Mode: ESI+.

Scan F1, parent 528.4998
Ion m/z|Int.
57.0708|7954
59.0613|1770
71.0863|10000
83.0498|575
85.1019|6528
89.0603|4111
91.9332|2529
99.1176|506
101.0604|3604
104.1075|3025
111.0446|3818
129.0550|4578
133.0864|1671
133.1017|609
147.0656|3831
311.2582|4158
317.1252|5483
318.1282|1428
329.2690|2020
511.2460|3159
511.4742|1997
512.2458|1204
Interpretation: The ion is C32H66NO4+. Class: Fatty Acyls. Retention 255 s.
Peak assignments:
  57.0708 C4H9+
  71.0863 C5H11+
  83.0498 C5H7O+
  85.1019 C6H13+
  99.1176 C7H15+
  101.0604 C5H9O2+
  111.0446 C6H7O2+
  129.0550 C6H9O3+
  133.1017 C10H13+
  147.0656 C6H11O4+
  329.2690 C19H37O4+
  511.4742 C32H63O4+ (loss of NH3)

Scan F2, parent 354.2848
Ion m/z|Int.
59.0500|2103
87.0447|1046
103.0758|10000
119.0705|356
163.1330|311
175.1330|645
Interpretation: Ion C17H40NO6+, likely [M+NH4]+ of C17H36O6; structure open. Retention 256 s.
Chance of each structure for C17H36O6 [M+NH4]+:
  CCCCOCCOCCOCOCCOCCOCCCC, p=0.42
  not listed, p=0.58
Peak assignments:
  59.0500 C3H7O+
  87.0447 C4H7O2+
  103.0758 C5H11O2+
  175.1330 C9H19O3+

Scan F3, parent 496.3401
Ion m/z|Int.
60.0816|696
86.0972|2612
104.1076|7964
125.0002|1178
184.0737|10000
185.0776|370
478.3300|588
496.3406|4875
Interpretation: Level 3: LPC 16:0 | C24H50NO7P | [M+H]+. The spectrum gives chain length, not branching or attachment site. Retention 257 s.
Peak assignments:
  60.0816 C3H10N+
  86.0972 C5H12N+
  104.1076 C5H14NO+
  125.0002 C2H6O4P+
  184.0737 C5H15NO4P+
  478.3300 C24H49NO6P+ (loss of H2O)
  496.3406 precursor

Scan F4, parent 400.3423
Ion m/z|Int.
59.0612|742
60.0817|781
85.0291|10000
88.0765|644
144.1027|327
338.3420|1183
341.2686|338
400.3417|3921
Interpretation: The ion is C23H46NO4+. Class: Fatty Acyls. Retention 258 s.
Peak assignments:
  60.0817 C3H10N+
  85.0291 C4H5O2+
  88.0765 C4H10NO+
  338.3420 C22H44NO+ (loss of CH2O3)
  400.3417 precursor

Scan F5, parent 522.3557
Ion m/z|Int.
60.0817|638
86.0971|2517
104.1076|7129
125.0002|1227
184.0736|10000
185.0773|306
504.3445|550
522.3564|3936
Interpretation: lysophosphatidylcholine; LPC 18:1; C26H52NO7P; [M+H]+. Retention 258 s.
Peak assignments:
  60.0817 C3H10N+
  86.0971 C5H12N+
  104.1076 C5H14NO+
  125.0002 C2H6O4P+
  184.0736 C5H15NO4P+
  504.3445 C26H51NO6P+ (loss of H2O)
  522.3564 precursor

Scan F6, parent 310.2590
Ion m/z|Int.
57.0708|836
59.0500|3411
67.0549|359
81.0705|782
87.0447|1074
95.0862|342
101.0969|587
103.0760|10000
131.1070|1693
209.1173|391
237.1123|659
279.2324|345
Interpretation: Ion C15H36NO5+, likely [M+NH4]+ of C15H32O5; structure open. Class: Organooxygen compounds. Retention 262 s.
Chance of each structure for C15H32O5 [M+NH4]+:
  CCCCOCCOCCOCOCCOCCCC (in silico), p=0.19
  not listed, p=0.81
Peak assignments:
  57.0708 C4H9+
  59.0500 C3H7O+
  81.0705 C6H9+
  87.0447 C4H7O2+
  101.0969 C6H13O+
  103.0760 C5H11O2+
  131.1070 C7H15O2+

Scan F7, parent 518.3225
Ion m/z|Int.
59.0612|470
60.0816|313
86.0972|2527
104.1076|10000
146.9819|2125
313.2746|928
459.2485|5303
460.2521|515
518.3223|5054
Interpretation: C24H50NO7P, seen as [M+Na]+: LPC 16:0. Class: lysophosphatidylcholine. Retention 263 s.
Peak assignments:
  60.0816 C3H10N+
  86.0972 C5H12N+
  104.1076 C5H14NO+
  146.9819 C2H5NaO4P+
  313.2746 C19H37O3+
  459.2485 C21H41NaO7P+ (loss of C3H9N)
  518.3223 precursor

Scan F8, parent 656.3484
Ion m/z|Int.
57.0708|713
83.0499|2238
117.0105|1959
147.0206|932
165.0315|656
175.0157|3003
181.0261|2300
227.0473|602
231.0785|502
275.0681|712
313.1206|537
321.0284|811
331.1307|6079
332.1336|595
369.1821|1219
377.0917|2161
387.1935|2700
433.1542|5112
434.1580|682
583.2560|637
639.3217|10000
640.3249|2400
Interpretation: Not annotated. Retention 263 s.

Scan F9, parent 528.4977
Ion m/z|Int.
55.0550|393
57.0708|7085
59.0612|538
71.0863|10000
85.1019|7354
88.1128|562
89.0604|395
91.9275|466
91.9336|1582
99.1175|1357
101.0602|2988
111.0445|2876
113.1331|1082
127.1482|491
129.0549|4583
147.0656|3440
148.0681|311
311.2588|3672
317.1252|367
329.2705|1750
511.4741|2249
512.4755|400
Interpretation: The ion is C32H66NO4+. Retention 265 s.
Peak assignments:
  57.0708 C4H9+
  71.0863 C5H11+
  85.1019 C6H13+
  99.1175 C7H15+
  101.0602 C5H9O2+
  111.0445 C6H7O2+
  113.1331 C8H17+
  127.1482 C9H19+
  129.0549 C6H9O3+
  147.0656 C6H11O4+
  329.2705 C19H37O4+
  511.4741 C32H63O4+ (loss of NH3)

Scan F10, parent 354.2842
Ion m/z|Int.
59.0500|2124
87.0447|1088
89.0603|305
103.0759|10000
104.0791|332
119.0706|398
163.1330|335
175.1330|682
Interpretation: Ion C17H40NO6+, likely [M+NH4]+ of C17H36O6; structure open. Retention 265 s.
Chance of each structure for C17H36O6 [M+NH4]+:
  CCCCOCCOCCOCOCCOCCOCCCC, p=0.42
  not listed, p=0.58
Peak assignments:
  59.0500 C3H7O+
  87.0447 C4H7O2+
  103.0759 C5H11O2+
  175.1330 C9H19O3+

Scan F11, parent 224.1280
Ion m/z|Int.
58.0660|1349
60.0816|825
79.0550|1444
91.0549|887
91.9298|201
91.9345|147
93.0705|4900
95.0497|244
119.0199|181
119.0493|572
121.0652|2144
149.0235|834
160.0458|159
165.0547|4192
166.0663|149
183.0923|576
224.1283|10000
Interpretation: The ion is C12H18NO3+. Retention 266 s.
Chance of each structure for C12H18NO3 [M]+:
  tyrosine betaine, C[N+](C)(C)C(Cc1ccc(O)cc1)C(=O)O, p=0.10
  C[N+](C)(C)CC(OC(=O)O)c1ccccc1 (in silico), p=0.05
  not listed, p=0.85
Peak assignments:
  58.0660 C3H8N+
  60.0816 C3H10N+
  79.0550 C6H7+
  91.0549 C7H7+
  93.0705 C7H9+
  95.0497 C6H7O+
  119.0493 C8H7O+
  121.0652 C8H9O+
  165.0547 C9H9O3+ (loss of C3H9N)
  224.1283 precursor

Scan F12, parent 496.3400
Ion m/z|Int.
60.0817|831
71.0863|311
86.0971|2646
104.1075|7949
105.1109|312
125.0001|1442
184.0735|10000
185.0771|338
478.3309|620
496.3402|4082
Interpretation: [M+H]+ of LPC 16:0, C24H50NO7P (rule-based lipid annotation). Retention 267 s.
Peak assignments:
  60.0817 C3H10N+
  86.0971 C5H12N+
  104.1075 C5H14NO+
  125.0001 C2H6O4P+
  184.0735 C5H15NO4P+
  478.3309 C24H49NO6P+ (loss of H2O)
  496.3402 precursor

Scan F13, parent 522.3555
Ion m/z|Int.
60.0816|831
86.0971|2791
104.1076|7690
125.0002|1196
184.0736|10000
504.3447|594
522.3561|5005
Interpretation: Fragments are those of a lysophosphatidylcholine. Mass fits LPC 18:1, C26H52NO7P, as [M+H]+. Retention 267 s.
Peak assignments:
  60.0816 C3H10N+
  86.0971 C5H12N+
  104.1076 C5H14NO+
  125.0002 C2H6O4P+
  184.0736 C5H15NO4P+
  504.3447 C26H51NO6P+ (loss of H2O)
  522.3561 precursor

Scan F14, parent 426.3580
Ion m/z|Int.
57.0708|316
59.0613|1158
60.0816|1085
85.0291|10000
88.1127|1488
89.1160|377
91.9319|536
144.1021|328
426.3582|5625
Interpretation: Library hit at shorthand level: CAR 18:1 | C25H47NO4 | [M+H]+. Class: acylcarnitine. Retention 267 s.
Peak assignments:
  57.0708 C4H9+
  60.0816 C3H10N+
  85.0291 C4H5O2+
  144.1021 C7H14NO2+
  426.3582 precursor

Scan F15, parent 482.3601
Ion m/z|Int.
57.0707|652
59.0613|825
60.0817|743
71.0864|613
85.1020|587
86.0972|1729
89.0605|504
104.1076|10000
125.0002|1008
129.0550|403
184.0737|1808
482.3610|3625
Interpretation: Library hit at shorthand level: LPC O-16:0 | C24H52NO6P | [M+H]+. Retention 270 s.
Peak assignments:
  57.0707 C4H9+
  60.0817 C3H10N+
  71.0864 C5H11+
  85.1020 C6H13+
  86.0972 C5H12N+
  104.1076 C5H14NO+
  125.0002 C2H6O4P+
  184.0737 C5H15NO4P+
  482.3610 precursor

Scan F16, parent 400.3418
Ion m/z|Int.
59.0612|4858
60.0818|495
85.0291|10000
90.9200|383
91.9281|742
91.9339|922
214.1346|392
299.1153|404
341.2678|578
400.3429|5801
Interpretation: Level 3: CAR 16:0 | C23H45NO4 | [M+H]+. Retention 271 s.
Peak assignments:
  60.0818 C3H10N+
  85.0291 C4H5O2+
  400.3429 precursor

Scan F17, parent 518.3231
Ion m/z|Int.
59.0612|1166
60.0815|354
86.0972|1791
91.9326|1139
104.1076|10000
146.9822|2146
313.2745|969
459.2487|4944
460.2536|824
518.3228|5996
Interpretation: Lipid LPC 16:0 (C24H50NO7P, [M+Na]+), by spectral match. Compound class: lysophosphatidylcholine. Retention 271 s.
Peak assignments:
  60.0815 C3H10N+
  86.0972 C5H12N+
  104.1076 C5H14NO+
  146.9822 C2H5NaO4P+
  313.2745 C19H37O3+
  459.2487 C21H41NaO7P+ (loss of C3H9N)
  518.3228 precursor

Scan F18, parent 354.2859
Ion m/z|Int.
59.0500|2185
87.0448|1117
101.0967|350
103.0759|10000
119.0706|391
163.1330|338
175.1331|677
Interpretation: Ion C17H40NO6+, likely [M+NH4]+ of C17H36O6; structure open. Retention 274 s.
Chance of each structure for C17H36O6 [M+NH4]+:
  CCCCOCCOCCOCOCCOCCOCCCC, p=0.42
  not listed, p=0.58
Peak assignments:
  59.0500 C3H7O+
  87.0448 C4H7O2+
  103.0759 C5H11O2+
  175.1331 C9H19O3+

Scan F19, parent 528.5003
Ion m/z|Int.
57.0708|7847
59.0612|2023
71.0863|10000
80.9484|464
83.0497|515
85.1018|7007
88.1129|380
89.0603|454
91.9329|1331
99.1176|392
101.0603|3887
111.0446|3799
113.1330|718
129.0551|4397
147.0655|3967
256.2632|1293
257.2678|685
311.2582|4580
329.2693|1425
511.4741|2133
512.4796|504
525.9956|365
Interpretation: Ion C32H66NO4+, likely [M+NH4]+ of C32H62O4; structure open. Class: Fatty Acyls. Retention 274 s.
Chance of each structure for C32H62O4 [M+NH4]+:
  bis(11-methyldodecyl) hexanedioate, CC(C)CCCCCCCCCCOC(=O)CCCCC(=O)OCCCCCCCCCCC(C)C, p=0.23
  ditridecyl hexanedioate, CCCCCCCCCCCCCOC(=O)CCCCC(=O)OCCCCCCCCCCCCC, p=0.06
  bis(3-butylnonyl) hexanedioate, CCCCCCC(CCCC)CCOC(=O)CCCCC(=O)OCCC(CCCC)CCCCCC, p=0.05
  not listed, p=0.66
Peak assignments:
  57.0708 C4H9+
  71.0863 C5H11+
  83.0497 C5H7O+
  85.1018 C6H13+
  101.0603 C5H9O2+
  111.0446 C6H7O2+
  113.1330 C8H17+
  129.0551 C6H9O3+
  147.0655 C6H11O4+
  256.2632 C16H34NO+
  329.2693 C19H37O4+
  511.4741 C32H63O4+ (loss of NH3)

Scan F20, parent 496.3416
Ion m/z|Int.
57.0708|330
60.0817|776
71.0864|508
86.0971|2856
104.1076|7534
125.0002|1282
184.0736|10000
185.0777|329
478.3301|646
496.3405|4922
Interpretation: Level 3: LPC 16:0 | C24H50NO7P | [M+H]+. Retention 276 s.
Peak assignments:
  60.0817 C3H10N+
  71.0864 C5H11+
  86.0971 C5H12N+
  104.1076 C5H14NO+
  125.0002 C2H6O4P+
  184.0736 C5H15NO4P+
  478.3301 C24H49NO6P+ (loss of H2O)
  496.3405 precursor

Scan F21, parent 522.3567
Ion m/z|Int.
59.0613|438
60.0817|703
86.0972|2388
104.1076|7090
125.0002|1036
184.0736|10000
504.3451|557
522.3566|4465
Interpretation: lysophosphatidylcholine; LPC 18:1; C26H52NO7P; [M+H]+. Retention 276 s.
Peak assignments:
  60.0817 C3H10N+
  86.0972 C5H12N+
  104.1076 C5H14NO+
  125.0002 C2H6O4P+
  184.0736 C5H15NO4P+
  504.3451 C26H51NO6P+ (loss of H2O)
  522.3566 precursor

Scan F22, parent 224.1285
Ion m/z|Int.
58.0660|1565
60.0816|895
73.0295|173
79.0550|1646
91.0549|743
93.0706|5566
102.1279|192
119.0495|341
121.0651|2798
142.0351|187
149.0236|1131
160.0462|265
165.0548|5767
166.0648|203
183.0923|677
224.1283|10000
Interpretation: The ion is C12H18NO3+. Retention 276 s.
Peak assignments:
  58.0660 C3H8N+
  60.0816 C3H10N+
  79.0550 C6H7+
  91.0549 C7H7+
  93.0706 C7H9+
  119.0495 C8H7O+
  121.0651 C8H9O+
  165.0548 C9H9O3+ (loss of C3H9N)
  224.1283 precursor

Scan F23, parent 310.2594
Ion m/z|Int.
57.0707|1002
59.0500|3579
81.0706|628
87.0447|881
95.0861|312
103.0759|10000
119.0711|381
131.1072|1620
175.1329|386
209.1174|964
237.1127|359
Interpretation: Ion C15H36NO5+, likely [M+NH4]+ of C15H32O5; structure open. Class: Organooxygen compounds. Retention 278 s.
Chance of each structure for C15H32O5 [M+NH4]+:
  CCCCOCCOCCOCOCCOCCCC (in silico), p=0.19
  not listed, p=0.81
Peak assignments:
  57.0707 C4H9+
  59.0500 C3H7O+
  81.0706 C6H9+
  87.0447 C4H7O2+
  103.0759 C5H11O2+
  131.1072 C7H15O2+

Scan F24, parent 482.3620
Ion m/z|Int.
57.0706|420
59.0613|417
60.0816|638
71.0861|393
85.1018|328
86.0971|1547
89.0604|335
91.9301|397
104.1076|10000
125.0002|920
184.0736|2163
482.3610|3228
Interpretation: LPC O-16:0, C24H52NO6P, [M+H]+ (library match). Retention 279 s.
Peak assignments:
  57.0706 C4H9+
  60.0816 C3H10N+
  71.0861 C5H11+
  85.1018 C6H13+
  86.0971 C5H12N+
  104.1076 C5H14NO+
  125.0002 C2H6O4P+
  184.0736 C5H15NO4P+
  482.3610 precursor

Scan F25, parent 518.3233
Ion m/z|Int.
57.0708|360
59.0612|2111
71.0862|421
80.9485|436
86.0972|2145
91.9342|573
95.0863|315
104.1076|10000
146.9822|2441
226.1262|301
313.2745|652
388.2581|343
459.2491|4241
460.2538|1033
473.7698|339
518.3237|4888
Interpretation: [M+Na]+ of LPC 16:0, C24H50NO7P; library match, given at the level the spectrum supports. The spectrum gives chain length, not branching or attachment site. Retention 280 s.
Peak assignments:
  57.0708 C4H9+
  71.0862 C5H11+
  86.0972 C5H12N+
  95.0863 C7H11+
  104.1076 C5H14NO+
  146.9822 C2H5NaO4P+
  313.2745 C19H37O3+
  459.2491 C21H41NaO7P+ (loss of C3H9N)
  518.3237 precursor

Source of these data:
Organism or sample type: Homo sapiens
Mass spectrometer: Q-Exactive
Preparation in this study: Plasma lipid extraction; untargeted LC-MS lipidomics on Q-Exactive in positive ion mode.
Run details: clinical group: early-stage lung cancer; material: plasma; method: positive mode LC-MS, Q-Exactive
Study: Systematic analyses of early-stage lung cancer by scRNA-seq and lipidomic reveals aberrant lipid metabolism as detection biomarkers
